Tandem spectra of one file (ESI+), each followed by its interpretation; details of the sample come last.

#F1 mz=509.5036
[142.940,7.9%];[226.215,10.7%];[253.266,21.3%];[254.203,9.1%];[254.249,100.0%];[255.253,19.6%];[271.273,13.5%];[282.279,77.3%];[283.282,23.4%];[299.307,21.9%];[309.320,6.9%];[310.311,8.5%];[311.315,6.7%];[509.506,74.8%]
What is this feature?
C32H65N2O2+; most likely C32H64N2O2 as [M+H]+. No structure assigned. Likely class: Fatty Acyls. Confidence 0.93. RT = 9.7 min.
Possible structures for C32H64N2O2 [M+H]+ (probability): N-[2-(tetradecanoylamino)ethyl]hexadecanamide, CCCCCCCCCCCCCCCC(=O)NCCNC(=O)CCCCCCCCCCCCC 0.50 | something else 0.50
Peaks: m/z 254.249 C16H32NO+ | m/z 271.273 C16H35N2O+ | m/z 282.279 C18H36NO+ | m/z 299.307 C18H39N2O+ | m/z 310.311 C20H40NO+ (C12H25NO lost) | m/z 509.506 precursor

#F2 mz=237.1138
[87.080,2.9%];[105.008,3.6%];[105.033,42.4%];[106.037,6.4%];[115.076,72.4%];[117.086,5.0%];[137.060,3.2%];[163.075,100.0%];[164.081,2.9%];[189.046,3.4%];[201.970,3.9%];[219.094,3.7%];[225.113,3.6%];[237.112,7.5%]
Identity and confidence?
C13H17O4+; most likely C13H16O4 as [M+H]+. No structure assigned. Confidence 0.97. RT = 4.1 min.
Possible structures for C13H16O4 [M+H]+ (probability): 3-propanoyloxypropyl benzoate, CCC(=O)OCCCOC(=O)c1ccccc1 0.11 | CC(=O)COCC(C)OC(=O)c1ccccc1 (in silico) 0.05 | something else 0.84
Peaks: m/z 105.033 C7H5O+ (C6H12O3 lost) | m/z 115.076 C6H11O2+ (C7H6O2 lost) | m/z 163.075 C10H11O2+ (C3H6O2 lost) | m/z 237.112 precursor

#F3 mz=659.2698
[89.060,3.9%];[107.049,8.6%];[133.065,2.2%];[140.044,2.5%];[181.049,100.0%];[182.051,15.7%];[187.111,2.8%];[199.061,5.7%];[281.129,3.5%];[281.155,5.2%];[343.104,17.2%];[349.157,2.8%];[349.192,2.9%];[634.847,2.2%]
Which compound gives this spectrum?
Composition C34H43O13+; not identified further. Confidence 0.91. RT = 3.5 min.
Peaks: m/z 107.049 C7H7O+ | m/z 181.049 C9H9O4+ | m/z 281.155 C19H21O2+

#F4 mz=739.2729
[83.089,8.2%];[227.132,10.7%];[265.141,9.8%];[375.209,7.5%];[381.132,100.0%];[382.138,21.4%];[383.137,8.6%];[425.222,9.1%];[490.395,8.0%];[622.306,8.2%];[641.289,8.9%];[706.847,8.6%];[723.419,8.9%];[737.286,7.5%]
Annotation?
Composition C40H44NaO12+; not identified further. Confidence 0.98. RT = 5.1 min.
Peaks: m/z 265.141 C13H22NaO4+

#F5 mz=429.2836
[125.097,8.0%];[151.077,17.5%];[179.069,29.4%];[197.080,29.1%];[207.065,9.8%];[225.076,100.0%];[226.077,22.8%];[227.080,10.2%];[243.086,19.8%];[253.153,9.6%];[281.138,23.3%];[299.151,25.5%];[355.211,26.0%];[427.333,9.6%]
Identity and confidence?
C23H41O7+; most likely C23H40O7 as [M+H]+. No structure assigned. Confidence 0.91. RT = 7.0 min.
Peaks: m/z 179.069 C10H11O3+ | m/z 197.080 C10H13O4+ | m/z 207.065 C11H11O4+ | m/z 225.076 C11H13O5+ | m/z 243.086 C11H15O6+ (C12H26O lost) | m/z 355.211 C19H31O6+ (C4H10O lost)

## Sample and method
Species: Homo sapiens
Acquired on: maXis
Sample: material: feces
Data set: Danone fermentation study
